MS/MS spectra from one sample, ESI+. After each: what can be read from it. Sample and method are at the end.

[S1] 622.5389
  261.2153 4
  323.2549 5
  325.2732 37 C20H37O3+
  327.2881 13 C20H39O3+
  335.2444 3
  337.2753 32 C21H37O3+
  339.2871 8
  439.3744 2
  527.2054 3
  527.2290 5
  531.4691 2
  539.2542 5
  557.2569 3
  587.5024 79 C38H67O4+ loss of H2O + NH3
  604.6028 2
  605.5114 31 C38H69O5+ loss of NH3
  605.5436 2
  622.5397 100 C38H72NO5+ (precursor)
Result: Fragments are those of a diacylglycerol. Mass fits DG 35:3, C38H68O5, as [M+NH4]+. RT 7.4 min.

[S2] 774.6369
  88.1179 1
  184.0734 17 C5H15NO4P+
  185.0771 1
  384.2639 2
  384.2818 1
  599.5265 1
  633.5851 17 C41H77O4+ loss of C3H12NO3P
  757.5816 2
  774.6308 100 C44H89NO7P+ (precursor)
Result: Lipid: PC O-36:1 (C44H88NO7P, [M+H]+). Only the total of carbons and double bonds is known. RT 8.0 min.

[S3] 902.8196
  587.4510 3
  601.5175 9 C39H69O4+
  602.5154 3
  603.5342 61 C39H71O4+
  604.5185 2
  605.5488 11 C39H73O4+
  611.4564 2
  611.4847 2
  746.5789 1
  815.6937 6
  835.6349 1
  835.6512 2
  836.6593 2
  867.6929 7
  885.3551 2
  885.7219 2
  885.7881 5 C57H105O6+ loss of NH3
  902.8094 100 C57H108NO6+ (precursor)
Result: Tentative: TG 54:3 (C57H104O6, [M+NH4]+). RT 7.8 min.

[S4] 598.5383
  95.0882 1
  123.1177 1
  297.2417 1
  299.2588 17 C18H35O3+
  311.2576 4 C19H35O3+
  313.2715 13
  325.2743 12 C20H37O3+
  327.2892 7 C20H39O3+
  339.2919 20
  563.5013 100 C36H67O4+ loss of H2O + NH3
  581.5039 6
  581.5228 4
  598.5405 55 C36H72NO5+ (precursor)
Result: C36H72NO5+; most likely C36H68O5 as [M+NH4]+. No structure assigned. Class: Glycerolipids. RT 7.7 min.

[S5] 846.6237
  184.0731 13
  309.2851 6
  492.3416 2
  547.4733 7 C35H63O4+
  549.4861 10 C35H65O4+
  573.4630 4
  575.5027 9 C37H67O4+
  601.5345 2
  661.6091 70
  759.5866 2
  764.5104 2
  786.5303 5
  786.5711 2
  786.5992 2
  787.5254 2
  788.6153 99 C44H87NO8P+ loss of C2H2O2
  829.6471 2
  846.6338 100
Result: phosphatidylserine; PS 40:1; C46H88NO10P; [M+H]+. Sum composition; the individual chains are not resolved. RT 7.5 min.

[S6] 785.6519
  146.9817 7
  184.0733 100 C5H15NO4P+
  580.5350 16
  601.5200 6
  602.5183 35
  725.5015 3
  726.5118 65
Result: Lipid SM 40:2;O2 (C45H89N2O6P, [M+H]+); chains and positions are not fixed. RT 7.3 min.

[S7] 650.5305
  261.2243 4
  317.2399 2
  351.2481 2
  353.2674 3 C21H37O4+
  355.2828 21 C21H39O4+
  377.2574 2
  377.2720 2
  379.2847 4 C23H39O4+
  405.3003 23 C25H41O4+
  407.3229 4
  433.3303 2 C27H45O4+
  465.4020 2
  489.3989 2
  545.4554 26 C35H61O4+ loss of C4H11NO2
  563.4040 4
  573.4785 2
  633.5089 7 C39H69O6+ loss of NH3
  650.5339 100 C39H72NO6+ (precursor)
Result: C39H72NO6+; most likely C39H68O6 as [M+NH4]+. No structure assigned. RT 7.7 min.

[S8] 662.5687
  123.1152 1
  133.1031 2
  145.1043 1
  147.1181 1
  149.0966 1
  173.1389 1
  187.1474 1
  203.1810 6
  259.2453 2
  267.2662 1
  269.2242 10
  287.2361 16 C20H31O+
  341.3043 93 C21H41O3+
  361.2716 19
  505.4220 1
  627.5306 22
  645.5441 34 C41H73O5+ loss of NH3
  662.5671 100 C41H76NO5+ (precursor)
Result: Level 3: DG 18:0_20:4 | C41H72O5 | [M+NH4]+. RT 8.1 min.

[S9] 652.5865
  88.1119 2
  261.1230 5
  296.1862 3
  339.2876 39
  339.3008 6
  353.3039 33 C22H41O3+
  355.3238 7
  383.3201 3
  617.5459 100
  635.5431 8
Result: [M+NH4]+ of DG 18:1_19:1, C40H74O5 (rule-based lipid annotation). Double-bond positions are not determined. RT 8.3 min.

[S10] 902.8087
  184.0701 14
  573.4881 6 C37H65O4+
  575.4927 16 C36H65NO4+•
  577.5167 21 C37H69O4+
  591.5066 6
  601.5295 11
  603.5350 70 C39H71O4+
  604.4778 6
  605.4764 10 C37H65O6+
  605.5419 19
  607.4658 7
  611.4519 6
  629.4709 16
  631.4722 9
  815.6943 59
  867.7152 15
  885.7161 12
  902.8033 100
Result: The ion is best explained as C57H108NO6+. RT 8.4 min.

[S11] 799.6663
  149.0229 2 C8H5O3+
  167.0371 1
  184.0737 22 C5H15NO4P+
  279.1598 1
  280.1600 1
  391.2852 5
  392.2861 7
  408.3168 1
  658.5981 2
  739.4742 1
  781.6606 2 C46H90N2O5P+ loss of H2O
  784.5755 1
  799.6663 100 C46H92N2O6P+ (precursor)
Result: SM 41:2;O2, C46H91N2O6P, [M+H]+; sphingomyelin by its class-specific fragments. RT 7.6 min.

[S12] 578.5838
  83.0863 1
  191.1072 1
  266.2854 26 C18H36N+
  284.2930 4
  312.3240 8
  518.4539 1
  518.4860 1
  560.5778 28 C38H74NO+ loss of H2O
  578.5883 100 C38H76NO2+ (precursor)
Result: Composition C38H76NO2+; not identified further. RT 8.1 min.
Possible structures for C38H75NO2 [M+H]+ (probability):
- N-[(E,2S,3R)-3-hydroxyoctadec-4-en-2-yl]icosanamide, CCCCCCCCCCCCCC=CC(O)C(C)NC(=O)CCCCCCCCCCCCCCCCCCC: 0.30
- N-[(E,2R)-1-hydroxyoctadec-4-en-2-yl]icosanamide, CCCCCCCCCCCCCC=CCC(CO)NC(=O)CCCCCCCCCCCCCCCCCCC: 0.05
- none of these: 0.65

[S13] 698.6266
  88.1127 30
  311.2975 2
  425.3205 1
  427.3073 1
  439.3717 1
  467.3985 1
  467.4175 2
  495.4419 2 C31H59O4+
  521.4586 1
  551.5046 3 C35H67O4+ loss of C7H17NO2
  581.5417 2
  583.5483 3 C40H71O2+ loss of C2H13NO4
  601.4877 1
  638.1489 1
  663.5269 2
  663.5530 2
  681.5772 1
  698.6262 100 C42H84NO6+ (precursor)
Result: Composition C42H84NO6+; not identified further. RT 8.2 min.

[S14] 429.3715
  121.0636 2
  137.0954 2 C9H13O+
  149.0977 3
  163.1141 6
  165.0914 25 C10H13O2+
  177.0870 2
  191.1097 2
  201.1369 2
  205.1211 2
  219.1400 2
  261.1855 2 C17H25O2+ loss of C12H24
  271.1516 2
  272.1587 5
  299.1400 4
  300.1525 5
  401.3438 3 C27H45O2+ loss of C2H4
  411.3557 3
  429.3722 100 C29H49O2+ (precursor)
Result: Composition C29H49O2+; not identified further. RT 7.7 min.

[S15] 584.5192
  81.0706 1
  83.0884 1
  237.2216 2
  239.2380 2
  285.2424 16 C17H33O3+
  311.2585 33 C19H35O3+
  313.2742 34 C19H37O3+
  339.2900 22 C21H39O3+
  497.2977 1
  507.3344 4
  549.4862 100 C35H65O4+ loss of H2O + NH3
  549.5276 1
  567.4938 8
  584.5225 45 C35H70NO5+ (precursor)
Result: C35H70NO5+; most likely C35H66O5 as [M+NH4]+. No structure assigned. RT 7.3 min.

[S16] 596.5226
  57.0752 3
  165.1247 5
  225.2328 5
  277.1770 6
  299.2580 52 C18H35O3+
  311.2608 10 C22H33N+•
  325.2721 6 C20H37O3+
  337.2722 39 C21H37O3+
  339.2924 3
  339.3028 3
  463.4124 7 C30H55O3+ loss of C6H15NO2
  519.4789 46 C34H63O3+ loss of C2H7NO2
  529.4530 5
  547.4700 41 C35H63O4+ loss of CH7NO
  561.4846 86
  579.4966 20 C36H67O5+ loss of NH3
  579.5221 8
  596.5278 100 C36H70NO5+ (precursor)
Result: Lipid: DG 15:0_18:2 (C36H66O5, [M+NH4]+). Double-bond positions are not determined. RT 7.3 min.

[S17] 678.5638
  237.2243 1
  263.2379 2 C18H31O+
  379.2844 4 C23H39O4+
  381.2989 27 C23H41O4+
  383.3179 3 C23H43O4+
  405.3015 3 C25H41O4+
  407.3151 37 C25H43O4+
  409.3275 1
  433.3279 2
  489.3889 2
  491.4079 4 C31H55O4+ loss of C10H21NO2
  517.4191 1
  545.4585 2 C35H61O4+ loss of C6H15NO2
  573.4855 37 C37H65O4+ loss of C4H11NO2
  580.5358 1
  643.5297 2 C41H71O5+ loss of H2O + NH3
  661.5401 6 C41H73O6+ loss of NH3
  678.5651 100 C41H76NO6+ (precursor)
Result: C41H76NO6+; most likely C41H72O6 as [M+NH4]+. No structure assigned. RT 8.1 min.

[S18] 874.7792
  265.2522 1 C18H33O+
  547.4801 2
  575.4334 2
  575.5000 28
  577.4427 1
  577.5200 20 C37H69O4+
  601.5206 26 C39H69O4+
  603.4832 2
  603.5243 6
  689.6439 12 C45H85O4+ loss of C10H19NO2
  787.5696 1
  787.6110 5
  787.6681 2
  814.5475 2
  839.6700 3
  857.6938 3
  857.7511 2
  874.7779 100 C55H104NO6+ (precursor)
Result: The ion is best explained as C55H104NO6+. RT 8.1 min.

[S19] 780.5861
  118.1232 1
  294.3184 1
  307.3008 1
  361.2801 1
  389.2379 1
  389.3041 27 C25H41O3+
  392.2917 12 C20H43NO4P+
  507.3742 1
  512.3137 2
  523.4819 1
  597.4842 1
  639.5697 9
  762.5825 2
  780.5849 100 C45H83NO7P+ (precursor)
Result: C45H82NO7P, [M+H]+: PE O-40:5 or an isomer (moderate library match). Sum composition; the individual chains are not resolved. RT 7.7 min.

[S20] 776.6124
  86.1021 1
  133.0870 1
  184.0729 14 C5H15NO4P+
  446.2050 4
  506.3812 2
  547.4582 2
  591.3611 3
  605.5594 1
  609.2518 1
  716.4592 27
  776.6168 100 C43H87NO8P+ (precursor)
Result: PC 35:0, C43H86NO8P, [M+H]+; phosphatidylcholine by its class-specific fragments. Only the total of carbons and double bonds is known. RT 7.7 min.

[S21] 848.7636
  184.0730 5 C9H12O4+•
  547.4086 12
  548.3997 3
  549.4099 4
  549.4841 46
  551.5043 10 C35H67O4+
  575.5045 41 C37H67O4+
  577.5200 19 C37H69O4+
  603.5434 9
  631.4989 3
  689.4937 4
  761.5906 3
  790.5938 4
  790.6309 19
  813.6597 4
  831.6841 6
  831.7424 3 C53H99O6+ loss of NH3
  848.7607 100 C53H102NO6+ (precursor)
Result: The ion is best explained as C53H102NO6+. RT 8.0 min.

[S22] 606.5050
  59.0684 6
  91.0545 4
  215.0898 8
  243.2026 9
  261.2049 24 C14H29O4+
  285.2405 19
  311.2639 61
  335.2599 30 C21H35O3+
  339.2819 3
  383.3033 7
  505.4048 8
  571.4720 100 C37H63O4+ loss of H2O + NH3
  589.4850 32 C37H65O5+ loss of NH3
  606.5079 93 C37H68NO5+ (precursor)
Result: C37H68NO5+; most likely C37H64O5 as [M+NH4]+. No structure assigned. RT 6.8 min.

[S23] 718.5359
  184.0740 11 C5H15NO4P+
  185.0761 2
  265.2536 1
  339.2896 1
  429.3699 2
  430.3809 1
  577.5181 100 C37H69O4+ loss of C2H8NO4P
  603.5405 1
  700.5951 1
  701.4427 2
  718.5463 96 C39H77NO8P+ (precursor)
Result: Composition C39H77NO8P+; not identified further. Class: Glycerophospholipids. RT 6.9 min.

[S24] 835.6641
  607.5594 1
  650.5107 1
  652.5978 13
  715.4451 2
  715.4767 1
  776.5903 22 C44H84NNaO6P+ loss of C3H9N
  835.6631 100 C47H93N2NaO6P+ (precursor)
Result: Lipid SM 42:2;O2 (C47H93N2O6P, [M+Na]+); chains and positions are not fixed. RT 7.8 min.

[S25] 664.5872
  88.1149 5
  313.2663 3
  337.2744 22 C21H37O3+
  339.2863 10
  341.3052 3
  363.2968 2
  365.3093 14 C26H39N+•
  367.3194 28 C23H43O3+
  440.2032 4
  496.2687 9
  552.3317 4
  591.4912 2
  608.3896 14
  629.5471 100
  647.5410 7
  647.5631 13 C41H75O5+ loss of NH3
  647.5916 2
  664.5814 82 C41H78NO5+ (precursor)
Result: DG 18:2_20:1, C41H74O5, [M+NH4]+; diacylglycerol by its class-specific fragments. RT 8.2 min.

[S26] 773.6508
  111.0918 1 C6H11N2+
  125.0011 1
  184.0742 24 C5H15NO4P+
  185.0801 1
  377.1907 1
  401.1905 1
  615.4725 1
  615.5051 3
  631.5621 1
  632.5667 5
  685.4395 1
  713.4631 12
  773.6487 100 C44H90N2O6P+ (precursor)
Result: Level 3: SM 39:1;O2 | C44H89N2O6P | [M+H]+. Only the total of carbons and double bonds is known. RT 7.6 min.

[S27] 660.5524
  81.0712 1
  157.1029 1
  173.1298 2
  177.1617 2
  189.1627 2
  203.1780 10
  259.2390 4
  269.2276 8 C20H29+
  287.2354 20 C18H32NaO+
  313.2733 6 C19H37O3+
  339.2885 64
  361.2505 1
  361.2744 14 C23H37O3+
  387.2738 3
  625.5161 19
  625.5449 3
  643.5298 39 C39H72NaO5+ loss of NH3
  660.5516 100 C39H75NNaO5+ (precursor)
Result: Formula only (level 4): C39H75NO5, [M+Na]+. RT 7.6 min.

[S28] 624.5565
  245.2223 3
  297.2879 1
  325.2718 12
  327.2879 34 C20H39O3+
  337.2742 37 C21H37O3+
  339.2889 15 C21H39O3+
  589.5176 100 C38H69O4+ loss of H2O + NH3
  607.5126 2
  607.5378 6
  624.5517 59 C38H74NO5+ (precursor)
Result: diacylglycerol; DG 35:2; C38H70O5; [M+NH4]+. RT 7.8 min.

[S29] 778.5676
  294.3180 3
  307.3126 1
  356.2780 2 C20H38NO4+
  361.2714 3
  361.2889 2
  387.2892 36 C25H39O3+
  389.3024 2
  390.2737 2
  392.2929 14
  418.3113 2 C29H40NO+
  466.3269 2 C23H49NO6P+
  510.2948 3
  579.5324 6 C37H71O4+ loss of C8H10NO3P
  637.5577 12 C43H73O3+ loss of C2H8NO4P
  720.5410 1
  720.5866 1
  743.6198 1
  778.5715 100 C45H81NO7P+ (precursor)
Result: Composition C45H81NO7P+; not identified further. RT 7.3 min.

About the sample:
Study design: Study of how chronic exercise training and an acute exercise session affect metabolic risk factors and adipose tissue in overweight adults. Adipose tissue was sampled before and one hour after a 1 h exercise session. Pooled plasma, lipid standards and experiment pools serve as controls.
Run type: pooled QC
Method: QTOF positive mode
Title: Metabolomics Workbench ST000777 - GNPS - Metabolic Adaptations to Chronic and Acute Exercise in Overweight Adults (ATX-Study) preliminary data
